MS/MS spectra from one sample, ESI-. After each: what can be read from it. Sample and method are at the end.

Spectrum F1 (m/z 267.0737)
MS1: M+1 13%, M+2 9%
Peak: 53.0371 / 14
Peak: 79.9560 / 57
Peak: 80.9638 / 52
Peak: 92.0238 / 14
Peak: 108.0188 / 100
Peak: 126.0291 / 27
Peak: 133.0144 / 29 (C4H5O5-)
Peak: 198.0925 / 14
Peak: 250.0249 / 13
Annotation?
C10H11N4O5-; most likely C10H12N4O5 as [M-H]-. No structure assigned. tR 153 s. Collision energy 60.
Ranked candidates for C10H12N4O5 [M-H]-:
7% O=c1[nH]c(=O)c2ncn(C3CC(O)C(CO)O3)c2[nH]1
4% xanthosine, O=c1nc(O)c2c(ncn2C2CC(O)C(CO)O2)[nH]1
3% O=c1[nH]c(=O)n2c3c1ncn3C(CO)OC(CO)C2
86% something else

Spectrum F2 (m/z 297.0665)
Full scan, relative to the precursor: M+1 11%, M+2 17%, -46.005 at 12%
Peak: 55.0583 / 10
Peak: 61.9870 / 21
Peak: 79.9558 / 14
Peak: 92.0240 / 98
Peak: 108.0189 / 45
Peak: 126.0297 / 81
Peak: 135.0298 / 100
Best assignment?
Ion formula C11H13N4O4S-; adduct and structure open. tR 175 s. Collision energy 60.

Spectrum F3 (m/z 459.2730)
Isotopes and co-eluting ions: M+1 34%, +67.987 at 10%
Peak: 81.0954 / 76
Peak: 131.8483 / 82
Peak: 181.9843 / 77 (C5H3NaO6-•)
Peak: 391.2885 / 100 (C24H39O4- (loss of CHNaO2))
What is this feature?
Ion formula C25H40NaO6-; adduct and structure open. Another ion of the same compound would help confirm this. tR 317 s. Collision energy 60.

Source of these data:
Species: Rattus norvegicus
Acquired on: Thermo Q Exactive Orbitrap
Sample metadata: treatment: normal saline (control); health: healthy control; material: feces; chromatography: Reversed phase; ACQUITY UPLC HSS T3 (100 x 2.1mm, 1.8um); sample source: normal saline; duration: 2 weeks
Study: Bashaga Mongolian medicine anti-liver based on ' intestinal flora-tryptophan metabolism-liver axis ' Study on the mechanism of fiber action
